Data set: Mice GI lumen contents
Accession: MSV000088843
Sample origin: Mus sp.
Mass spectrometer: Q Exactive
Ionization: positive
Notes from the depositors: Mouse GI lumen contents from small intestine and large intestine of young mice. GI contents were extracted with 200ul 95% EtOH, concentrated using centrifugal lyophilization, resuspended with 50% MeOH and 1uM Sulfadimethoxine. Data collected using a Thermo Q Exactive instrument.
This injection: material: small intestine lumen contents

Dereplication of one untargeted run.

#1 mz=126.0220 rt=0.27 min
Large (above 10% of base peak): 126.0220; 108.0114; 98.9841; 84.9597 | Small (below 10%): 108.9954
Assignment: [M+H]+ of C2H7NO3S: Taurine, NCCS(=O)(=O)O. Class: Organic sulfonic acids and derivatives. Confidence 0.96.
Candidates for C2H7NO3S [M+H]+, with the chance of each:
Taurine, NCCS(=O)(=O)O (0.96)
other (0.04)
Peaks:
108.0114: C2H6NO2S+ loss of H2O
108.9954: C2H5O3S+ loss of NH3
126.0220: C2H8NO3S+ precursor

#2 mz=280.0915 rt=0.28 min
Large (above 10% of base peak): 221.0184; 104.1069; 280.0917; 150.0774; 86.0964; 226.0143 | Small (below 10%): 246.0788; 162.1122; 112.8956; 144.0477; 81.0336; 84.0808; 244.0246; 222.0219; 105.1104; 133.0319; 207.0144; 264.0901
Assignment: [M+Na]+ of C8H20NO6P: Glycero-3-phosphocholine, C[N+](C)(C)CCOP(=O)([O-])OCC(O)CO. Class: Glycerophospholipids. Confidence 0.92.
Candidates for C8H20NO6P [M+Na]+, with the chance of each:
Glycero-3-phosphocholine, C[N+](C)(C)CCOP(=O)([O-])OCC(O)CO (0.92)
other (0.08)
Peaks:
81.0336: C5H5O+
84.0808: C5H10N+
86.0964: C5H12N+
104.1069: C5H14NO+ choline
162.1122: C7H16NO3+
221.0184: C5H11NaO6P+ loss of C3H9N
280.0917: C8H20NNaO6P+ precursor

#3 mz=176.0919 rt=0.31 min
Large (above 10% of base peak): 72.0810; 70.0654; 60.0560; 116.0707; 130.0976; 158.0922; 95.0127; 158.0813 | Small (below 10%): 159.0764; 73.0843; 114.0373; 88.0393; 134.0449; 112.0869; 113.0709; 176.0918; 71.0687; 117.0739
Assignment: Likely formula C7H13NO4 ([M+H]+, ion C7H14NO4+). Class: Carboxylic acids and derivatives. Confidence 0.96.
Peaks:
70.0654: C4H8N+
72.0810: C4H10N+
88.0393: C3H6NO2+ loss of C4H8O2
95.0127: C5H3O2+ loss of C2H11NO2
116.0707: C5H10NO2+ loss of C2H4O2
134.0449: C4H8NO4+ loss of C3H6
158.0813: C7H12NO3+ loss of H2O
176.0918: C7H14NO4+ precursor

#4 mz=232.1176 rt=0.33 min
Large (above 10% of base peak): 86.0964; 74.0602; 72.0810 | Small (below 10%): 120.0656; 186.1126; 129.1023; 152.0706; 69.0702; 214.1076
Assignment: Likely formula C10H17NO5 ([M+H]+, ion C10H18NO5+). Class: Carboxylic acids and derivatives. Confidence 0.86.
Peaks:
72.0810: C4H10N+
74.0602: C3H8NO+
86.0964: C5H12N+
120.0656: C4H10NO3+
186.1126: C9H16NO3+ loss of CH2O2

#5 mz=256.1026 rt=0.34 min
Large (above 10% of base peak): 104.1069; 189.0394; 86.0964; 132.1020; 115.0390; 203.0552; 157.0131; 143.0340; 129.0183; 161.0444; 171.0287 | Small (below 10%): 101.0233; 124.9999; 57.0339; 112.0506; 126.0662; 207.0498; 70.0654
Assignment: Composition C8H18NO8+; not identified further. Confidence 0.99.
Peaks:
57.0339: C3H5O+
101.0233: C4H5O3+
115.0390: C5H7O3+
129.0183: C5H5O4+
143.0340: C6H7O4+
157.0131: C6H5O5+ loss of C2H13NO3
161.0444: C6H9O5+ loss of C2H9NO3
171.0287: C7H7O5+ loss of CH11NO3
189.0394: C7H9O6+ loss of CH9NO2
203.0552: C8H11O6+ loss of 2 H2O + NH3
207.0498: C7H11O7+ loss of CH7NO

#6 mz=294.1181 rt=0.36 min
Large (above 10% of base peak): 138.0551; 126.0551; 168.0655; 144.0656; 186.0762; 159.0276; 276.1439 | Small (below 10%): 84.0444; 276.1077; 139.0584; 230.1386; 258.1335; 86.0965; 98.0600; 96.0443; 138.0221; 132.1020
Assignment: Neutral formula C11H19NO8 ([M+H]+); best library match N-Acetylmuramic Acid, SMILES OCC1OC(O)C(NC(C)=O)C(OC(C)C(=O)O)C1O. Class: Organic oxygen compounds / Organooxygen compounds.
Peaks:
84.0444: C4H6NO+
96.0443: C5H6NO+
98.0600: C5H8NO+
126.0551: C6H8NO2+
138.0551: C7H8NO2+
144.0656: C6H10NO3+
168.0655: C8H10NO3+
186.0762: C8H12NO4+
276.1077: C11H18NO7+ loss of H2O

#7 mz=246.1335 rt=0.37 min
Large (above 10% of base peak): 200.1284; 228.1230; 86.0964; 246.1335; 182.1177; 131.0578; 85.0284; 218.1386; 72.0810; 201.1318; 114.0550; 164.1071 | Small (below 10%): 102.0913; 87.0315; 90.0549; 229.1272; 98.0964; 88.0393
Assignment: Composition C11H20NO5+; not identified further. Class: Carboxylic acids and derivatives. Confidence 1.00.
Peaks:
72.0810: C4H10N+
85.0284: C4H5O2+
86.0964: C5H12N+
88.0393: C3H6NO2+
90.0549: C3H8NO2+
98.0964: C6H12N+
102.0913: C5H12NO+
114.0550: C5H8NO2+
164.1071: C10H14NO+ loss of CH6O4
182.1177: C10H16NO2+ loss of CH2O2 + H2O
200.1284: C10H18NO3+ loss of CH2O2
218.1386: C10H20NO4+ loss of CO
228.1230: C11H18NO4+ loss of H2O
246.1335: C11H20NO5+ precursor

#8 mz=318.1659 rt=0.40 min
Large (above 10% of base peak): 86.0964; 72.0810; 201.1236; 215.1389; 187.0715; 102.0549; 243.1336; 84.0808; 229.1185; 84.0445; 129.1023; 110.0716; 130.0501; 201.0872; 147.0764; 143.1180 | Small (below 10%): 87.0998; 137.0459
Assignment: Likely formula C13H23N3O6 ([M+H]+, ion C13H24N3O6+). Confidence 0.96.
Peaks:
72.0810: C4H10N+
84.0445: C4H6NO+
84.0808: C5H10N+
86.0964: C5H12N+
102.0549: C4H8NO2+
110.0716: C5H8N3+
129.1023: C6H13N2O+
130.0501: C5H8NO3+
143.1180: C7H15N2O+
147.0764: C5H11N2O3+
187.0715: C7H11N2O4+
201.0872: C8H13N2O4+
201.1236: C9H17N2O3+
215.1389: C10H19N2O3+
229.1185: C10H17N2O4+ loss of C3H7NO2
243.1336: C11H19N2O4+ loss of C2H5NO2

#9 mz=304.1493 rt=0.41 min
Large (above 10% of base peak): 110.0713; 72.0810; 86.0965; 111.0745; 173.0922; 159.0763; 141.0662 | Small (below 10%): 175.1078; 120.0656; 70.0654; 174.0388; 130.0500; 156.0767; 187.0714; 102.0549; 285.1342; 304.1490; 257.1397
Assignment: Likely formula C12H21N3O6 ([M+H]+, ion C12H22N3O6+). Confidence 0.93.
Peaks:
70.0654: C4H8N+
72.0810: C4H10N+
86.0965: C5H12N+
102.0549: C4H8NO2+
110.0713: C5H8N3+
120.0656: C4H10NO3+
130.0500: C5H8NO3+
141.0662: C6H9N2O2+
156.0767: C6H10N3O2+
159.0763: C6H11N2O3+
173.0922: C7H13N2O3+
174.0388: C6H8NO5+
175.1078: C7H15N2O3+
187.0714: C7H11N2O4+
304.1490: C12H22N3O6+ precursor

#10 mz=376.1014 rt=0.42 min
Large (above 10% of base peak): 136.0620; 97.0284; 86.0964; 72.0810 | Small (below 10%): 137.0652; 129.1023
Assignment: Likely formula C12H18N5O7P ([M+H]+, ion C12H19N5O7P+). Class: Purine nucleotides. Confidence 0.98.
Candidates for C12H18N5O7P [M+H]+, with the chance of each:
CCOP(=O)(O)OC1C(O)C(CO)OC1n1cnc2c(N)ncnc21 (in silico) (0.14)
CCOP(=O)(O)OC1C(CO)OC(n2cnc3c(N)ncnc32)C1O (in silico) (0.07)
other (0.79)
Peaks:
72.0810: C4H10N+
86.0964: C5H12N+
97.0284: C5H5O2+
129.1023: C6H13N2O+
136.0620: C5H6N5+

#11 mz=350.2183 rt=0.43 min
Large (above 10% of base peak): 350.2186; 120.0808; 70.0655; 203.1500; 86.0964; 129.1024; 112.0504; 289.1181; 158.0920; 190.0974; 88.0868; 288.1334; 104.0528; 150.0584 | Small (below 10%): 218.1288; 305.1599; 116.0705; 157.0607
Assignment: Likely formula C17H27N5O3 ([M+H]+, ion C17H28N5O3+). Class: Carboxylic acids and derivatives. Confidence 0.96.
Candidates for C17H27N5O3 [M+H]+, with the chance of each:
CN(C)C(=N)NCCCC(NC(=O)C(N)Cc1ccccc1)C(=O)O (in silico) (0.19)
CN(C)C(=N)NCCCC(N)C(=O)NC(Cc1ccccc1)C(=O)O (in silico) (0.04)
other (0.77)
Peaks:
70.0655: C4H8N+
86.0964: C5H12N+
88.0868: C3H10N3+
112.0504: C4H6N3O+
116.0705: C5H10NO2+
120.0808: C8H10N+
129.1024: C6H13N2O+
157.0607: C6H9N2O3+
158.0920: C6H12N3O2+
190.0974: C10H12N3O+
203.1500: C8H19N4O2+
218.1288: C12H16N3O+
305.1599: C15H21N4O3+ loss of C2H7N
350.2186: C17H28N5O3+ precursor

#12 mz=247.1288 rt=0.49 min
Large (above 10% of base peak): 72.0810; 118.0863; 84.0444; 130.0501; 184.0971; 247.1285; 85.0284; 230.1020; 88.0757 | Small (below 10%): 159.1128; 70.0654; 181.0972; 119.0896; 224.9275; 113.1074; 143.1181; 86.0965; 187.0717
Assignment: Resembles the [M+H]+ spectrum of gamma-Glutamylleucine (CC(C)CC(NC(=O)CCC(N)C(=O)O)C(=O)O, m/z 261.1445); the precursor differs by -CH2. Likely C10H18N2O5, observed as [M+H]+. The scaffold is a hypothesis.
Peaks:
72.0810: C4H10N+
84.0444: C4H6NO+
86.0965: C5H12N+
118.0863: C5H12NO2+
130.0501: C5H8NO3+
184.0971: C9H14NO3+ loss of CH5NO2
230.1020: C10H16NO5+ loss of NH3
247.1285: C10H19N2O5+ precursor

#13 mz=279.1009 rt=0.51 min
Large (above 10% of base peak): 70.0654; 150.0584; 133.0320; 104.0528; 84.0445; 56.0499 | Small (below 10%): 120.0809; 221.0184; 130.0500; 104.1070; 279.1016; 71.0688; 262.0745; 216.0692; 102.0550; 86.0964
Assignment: [M+H]+ of C10H18N2O5S: gamma-Glutamylmethionine, CSCCC(NC(=O)CCC(N)C(=O)O)C(=O)O. Class: Carboxylic acids and derivatives. Confidence 0.94.
Candidates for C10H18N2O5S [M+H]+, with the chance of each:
gamma-Glutamylmethionine, CSCCC(NC(=O)CCC(N)C(=O)O)C(=O)O (0.94)
other (0.06)
Peaks:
56.0499: C3H6N+
70.0654: C4H8N+
84.0445: C4H6NO+
104.0528: C4H10NS+
104.1070: C5H14NO+
120.0809: C8H10N+
130.0500: C5H8NO3+
133.0320: C5H9O2S+
150.0584: C5H12NO2S+
279.1016: C10H19N2O5S+ precursor

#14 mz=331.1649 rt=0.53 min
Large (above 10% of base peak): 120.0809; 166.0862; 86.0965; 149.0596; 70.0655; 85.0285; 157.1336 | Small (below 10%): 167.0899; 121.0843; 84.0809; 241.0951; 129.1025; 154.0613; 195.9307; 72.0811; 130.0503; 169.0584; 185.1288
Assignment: Composition C18H23N2O4+; not identified further. Class: Carboxylic acids and derivatives. Confidence 1.00.
Peaks:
70.0655: C4H8N+
72.0811: C4H10N+
84.0809: C5H10N+
85.0285: C4H5O2+
86.0965: C5H12N+
120.0809: C8H10N+
129.1025: C6H13N2O+
149.0596: C9H9O2+
157.1336: C8H17N2O+
166.0862: C9H12NO2+

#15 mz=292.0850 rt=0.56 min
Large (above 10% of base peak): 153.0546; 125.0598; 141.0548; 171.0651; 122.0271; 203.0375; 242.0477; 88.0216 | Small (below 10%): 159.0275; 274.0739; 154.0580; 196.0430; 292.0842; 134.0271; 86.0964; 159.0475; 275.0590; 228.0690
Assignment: Composition C11H18NO6S+; not identified further. Class: Carboxylic acids and derivatives. Confidence 0.99.
Peaks:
86.0964: C5H12N+
88.0216: C3H6NS+
122.0271: C3H8NO2S+
125.0598: C7H9O2+
134.0271: C4H8NO2S+
141.0548: C7H9O3+
153.0546: C8H9O3+
159.0475: C7H11O2S+
171.0651: C8H11O4+
196.0430: C9H10NO2S+ loss of C2H8O4
203.0375: C8H11O4S+ loss of C3H7NO2
228.0690: C10H14NO3S+ loss of CH2O2 + H2O
242.0477: C10H12NO4S+ loss of CH6O2
274.0739: C11H16NO5S+ loss of H2O
275.0590: C11H15O6S+ loss of NH3
292.0842: C11H18NO6S+ precursor

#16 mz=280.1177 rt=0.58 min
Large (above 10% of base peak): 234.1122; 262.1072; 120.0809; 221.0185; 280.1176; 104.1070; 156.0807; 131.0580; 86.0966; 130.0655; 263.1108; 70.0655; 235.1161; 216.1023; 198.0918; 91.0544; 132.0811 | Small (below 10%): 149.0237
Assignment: Composition C14H18NO5+; not identified further. Confidence 0.99.
Peaks:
70.0655: C4H8N+
86.0966: C5H12N+
91.0544: C7H7+
120.0809: C8H10N+
130.0655: C9H8N+
132.0811: C9H10N+
149.0237: C8H5O3+
156.0807: C11H10N+
198.0918: C13H12NO+ loss of CH6O4
216.1023: C13H14NO2+ loss of CH2O2 + H2O
234.1122: C13H16NO3+ loss of CH2O2
262.1072: C14H16NO4+ loss of H2O
280.1176: C14H18NO5+ precursor

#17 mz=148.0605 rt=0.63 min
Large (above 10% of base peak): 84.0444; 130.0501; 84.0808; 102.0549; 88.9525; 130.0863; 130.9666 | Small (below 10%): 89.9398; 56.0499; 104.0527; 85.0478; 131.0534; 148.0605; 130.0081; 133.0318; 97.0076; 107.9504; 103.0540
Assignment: [M+H]+ of C5H9NO4: glutamic acid, NC(CCC(=O)O)C(=O)O. Class: Carboxylic acids and derivatives. Confidence 0.96.
Candidates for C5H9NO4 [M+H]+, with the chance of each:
glutamic acid, NC(CCC(=O)O)C(=O)O (0.96)
other (0.04)
Peaks:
56.0499: C3H6N+ loss of C2H4O4
84.0444: C4H6NO+ loss of CH2O2 + H2O
102.0549: C4H8NO2+ loss of CH2O2
130.0501: C5H8NO3+ loss of H2O
148.0605: C5H10NO4+ precursor

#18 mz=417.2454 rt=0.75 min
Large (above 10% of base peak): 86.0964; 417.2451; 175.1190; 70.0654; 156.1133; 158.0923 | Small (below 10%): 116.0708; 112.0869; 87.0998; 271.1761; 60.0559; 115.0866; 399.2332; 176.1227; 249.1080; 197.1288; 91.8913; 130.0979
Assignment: Likely formula C17H32N6O6 ([M+H]+, ion C17H33N6O6+). Class: Polypeptides. Confidence 0.97.
Peaks:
70.0654: C4H8N+
86.0964: C5H12N+
112.0869: C5H10N3+
115.0866: C5H11N2O+
116.0708: C5H10NO2+
156.1133: C7H14N3O+
158.0923: C6H12N3O2+
175.1190: C6H15N4O2+
271.1761: C12H23N4O3+
417.2451: C17H33N6O6+ precursor

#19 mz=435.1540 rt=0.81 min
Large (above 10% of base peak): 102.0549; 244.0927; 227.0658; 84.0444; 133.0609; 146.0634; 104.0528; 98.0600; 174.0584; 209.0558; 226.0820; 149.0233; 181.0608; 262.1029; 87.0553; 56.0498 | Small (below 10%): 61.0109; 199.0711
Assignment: Likely formula C16H26N4O8S ([M+H]+, ion C16H27N4O8S+). Confidence 0.99.
Candidates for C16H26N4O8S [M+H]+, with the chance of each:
CSCCC(NC(C)=O)C(=O)NC(CCC(=O)O)C(=O)NC(CC(N)=O)C(=O)O (in silico) (0.18)
other (0.82)
Peaks:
56.0498: C3H6N+
61.0109: C2H5S+
84.0444: C4H6NO+
87.0553: C3H7N2O+
98.0600: C5H8NO+
102.0549: C4H8NO2+
104.0528: C4H10NS+
133.0609: C4H9N2O3+
146.0634: C6H12NOS+
149.0233: C8H5O3+
174.0584: C7H12NO2S+
181.0608: C8H9N2O3+
199.0711: C8H11N2O4+
209.0558: C9H9N2O4+
226.0820: C9H12N3O4+
227.0658: C9H11N2O5+
244.0927: C9H14N3O5+
262.1029: C9H16N3O6+

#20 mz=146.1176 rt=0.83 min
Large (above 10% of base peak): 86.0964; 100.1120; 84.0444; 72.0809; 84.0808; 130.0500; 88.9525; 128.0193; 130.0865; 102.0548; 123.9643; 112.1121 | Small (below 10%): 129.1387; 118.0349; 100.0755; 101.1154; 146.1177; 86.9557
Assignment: Composition C7H16NO2+; not identified further. Class: Carboxylic acids and derivatives. Confidence 1.00.
Peaks:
72.0809: C4H10N+ loss of C3H6O2
84.0444: C4H6NO+ loss of C3H10O
84.0808: C5H10N+ loss of C2H6O2
86.0964: C5H12N+ loss of C2H4O2
100.0755: C5H10NO+ loss of C2H6O
100.1120: C6H14N+ loss of CH2O2
102.0548: C4H8NO2+ loss of C3H8
130.0865: C6H12NO2+ loss of CH4
146.1177: C7H16NO2+ precursor

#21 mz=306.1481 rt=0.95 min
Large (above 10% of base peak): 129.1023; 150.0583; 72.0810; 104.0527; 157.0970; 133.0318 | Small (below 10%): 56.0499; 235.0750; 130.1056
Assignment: Likely formula C12H23N3O4S ([M+H]+, ion C12H24N3O4S+). Class: Carboxylic acids and derivatives. Confidence 0.97.
Candidates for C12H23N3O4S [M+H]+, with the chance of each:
Val-Gly-Met, CSCCC(NC(=O)CNC(=O)C(N)C(C)C)C(=O)O (0.23)
Gly-Val-Met, CSCCC(NC(=O)C(NC(=O)CN)C(C)C)C(=O)O (0.10)
other (0.67)
Peaks:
56.0499: C3H6N+
72.0810: C4H10N+
104.0527: C4H10NS+
129.1023: C6H13N2O+
133.0318: C5H9O2S+
150.0583: C5H12NO2S+
157.0970: C7H13N2O2+
235.0750: C8H15N2O4S+ loss of C4H9N

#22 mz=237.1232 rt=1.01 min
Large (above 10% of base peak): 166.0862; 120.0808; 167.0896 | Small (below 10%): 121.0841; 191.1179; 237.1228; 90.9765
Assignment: Likely formula C12H16N2O3 ([M+H]+, ion C12H17N2O3+). Class: Carboxylic acids and derivatives. Confidence 0.99.
Candidates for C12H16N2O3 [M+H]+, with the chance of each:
Ala-phe, CC(N)C(=O)NC(Cc1ccccc1)C(=O)O (0.30)
other (0.70)
Peaks:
120.0808: C8H10N+
166.0862: C9H12NO2+ loss of C3H5NO
191.1179: C11H15N2O+ loss of CH2O2
237.1228: C12H17N2O3+ precursor

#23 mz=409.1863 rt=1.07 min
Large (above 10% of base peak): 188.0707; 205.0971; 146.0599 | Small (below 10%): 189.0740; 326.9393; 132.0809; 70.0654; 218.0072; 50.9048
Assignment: Composition C22H25N4O4+; not identified further. Class: Indoles and derivatives. Confidence 0.99.
Candidates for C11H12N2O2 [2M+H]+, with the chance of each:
Tryptophan, NC(Cc1c[nH]c2ccccc12)C(=O)O (0.30)
other (0.70)
Peaks:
146.0599: C9H8NO+
188.0707: C11H10NO2+
205.0971: C11H13N2O2+

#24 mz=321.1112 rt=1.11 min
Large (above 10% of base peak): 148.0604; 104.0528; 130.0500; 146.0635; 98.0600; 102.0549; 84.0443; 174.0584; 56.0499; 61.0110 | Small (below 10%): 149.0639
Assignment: Likely formula C12H20N2O6S ([M+H]+, ion C12H21N2O6S+). Class: Carboxylic acids and derivatives. Confidence 0.99.
Candidates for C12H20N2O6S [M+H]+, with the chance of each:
CSCCC(NC(C)=O)C(=O)NC(CCC(=O)O)C(=O)O (in silico) (0.23)
other (0.77)
Peaks:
56.0499: C3H6N+
61.0110: C2H5S+
84.0443: C4H6NO+
98.0600: C5H8NO+
102.0549: C4H8NO2+
104.0528: C4H10NS+
130.0500: C5H8NO3+
146.0635: C6H12NOS+
148.0604: C5H10NO4+
174.0584: C7H12NO2S+

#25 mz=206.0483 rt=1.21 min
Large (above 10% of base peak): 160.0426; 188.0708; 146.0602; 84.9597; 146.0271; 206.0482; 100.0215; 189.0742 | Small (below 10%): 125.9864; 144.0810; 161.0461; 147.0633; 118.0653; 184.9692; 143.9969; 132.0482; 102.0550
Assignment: Likely formula C7H11NO4S ([M+H]+, ion C7H12NO4S+). Class: Carboxylic acids and derivatives. Confidence 0.95.
Peaks:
100.0215: C4H6NS+
125.9864: CH4NO4S+ loss of C6H8
146.0271: C5H8NO2S+ loss of C2H4O2
160.0426: C6H10NO2S+ loss of CH2O2
206.0482: C7H12NO4S+ precursor

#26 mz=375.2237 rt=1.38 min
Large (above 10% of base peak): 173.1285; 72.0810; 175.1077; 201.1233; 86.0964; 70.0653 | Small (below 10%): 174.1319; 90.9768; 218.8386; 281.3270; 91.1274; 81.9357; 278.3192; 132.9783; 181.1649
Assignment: Likely formula C16H30N4O6 ([M+H]+, ion C16H31N4O6+). Confidence 0.98.
Candidates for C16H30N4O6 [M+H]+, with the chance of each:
CCC(C)C(NC(=O)C(N)CO)C(=O)NC(C(=O)NCC(=O)O)C(C)C (in silico) (0.07)
CC(C)CC(NC(=O)C(N)CO)C(=O)NC(C(=O)NCC(=O)O)C(C)C (in silico) (0.05)
other (0.88)
Peaks:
70.0653: C4H8N+
72.0810: C4H10N+
86.0964: C5H12N+
173.1285: C8H17N2O2+
175.1077: C7H15N2O3+
201.1233: C9H17N2O3+

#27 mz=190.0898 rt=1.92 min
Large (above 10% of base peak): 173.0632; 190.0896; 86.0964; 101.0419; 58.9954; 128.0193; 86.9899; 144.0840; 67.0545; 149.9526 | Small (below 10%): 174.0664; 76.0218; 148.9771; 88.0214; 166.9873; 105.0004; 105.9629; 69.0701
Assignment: Likely formula C8H15NO2S ([M+H]+, ion C8H16NO2S+). Class: Carboxylic acids and derivatives. Confidence 0.97.
Candidates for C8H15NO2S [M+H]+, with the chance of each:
2-(2-methylpropyl)-1,3-thiazolidine-4-carboxylic acid, CC(C)CC1NC(C(=O)O)CS1 (0.35)
2-butyl-1,3-thiazolidine-4-carboxylic acid, CCCCC1NC(C(=O)O)CS1 (0.17)
2-butan-2-yl-1,3-thiazolidine-4-carboxylic acid, CCC(C)C1NC(C(=O)O)CS1 (0.03)
other (0.45)
Peaks:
58.9954: C2H3S+
67.0545: C5H7+
69.0701: C5H9+
76.0218: C2H6NS+
86.0964: C5H12N+
86.9899: C3H3OS+
88.0214: C3H6NS+
101.0419: C5H9S+ loss of C3H7NO2
105.0004: C3H5O2S+ loss of C5H11N
144.0840: C7H14NS+ loss of CH2O2
173.0632: C8H13O2S+ loss of NH3
190.0896: C8H16NO2S+ precursor

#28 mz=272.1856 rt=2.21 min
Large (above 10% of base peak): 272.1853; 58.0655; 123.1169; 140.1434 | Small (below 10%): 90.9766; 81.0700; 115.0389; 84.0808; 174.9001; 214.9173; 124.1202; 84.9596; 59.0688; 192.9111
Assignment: Likely formula C14H25NO4 ([M+H]+, ion C14H26NO4+). Class: Fatty Acyls. Confidence 0.96.
Candidates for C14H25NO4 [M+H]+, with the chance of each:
COC(=O)CCC(=O)OC1CC(C)(C)NC(C)(C)C1 (0.25)
CC1(C)CC(OC(=O)CCCC(=O)O)CC(C)(C)N1 (0.23)
CC(CC(=O)OC1CC(C)(C)NC(C)(C)C1)C(=O)O (0.04)
other (0.48)
Peaks:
58.0655: C3H8N+
81.0700: C6H9+
84.0808: C5H10N+
115.0389: C5H7O3+
123.1169: C9H15+
140.1434: C9H18N+
272.1853: C14H26NO4+ precursor

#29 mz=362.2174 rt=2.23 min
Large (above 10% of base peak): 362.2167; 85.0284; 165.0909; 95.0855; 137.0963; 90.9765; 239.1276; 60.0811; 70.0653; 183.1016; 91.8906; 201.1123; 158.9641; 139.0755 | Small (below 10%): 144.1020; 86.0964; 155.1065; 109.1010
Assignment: Lipid CAR 10:1;O3 (C17H31NO7, [M+H]+); chains and positions are not fixed. Confidence 0.95.
Peaks:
60.0811: C3H10N+
70.0653: C4H8N+
85.0284: C4H5O2+
86.0964: C5H12N+
95.0855: C7H11+
109.1010: C8H13+
137.0963: C9H13O+
139.0755: C8H11O2+
144.1020: C7H14NO2+
155.1065: C9H15O2+
165.0909: C10H13O2+
183.1016: C10H15O3+
201.1123: C10H17O4+
362.2167: C17H32NO7+ precursor
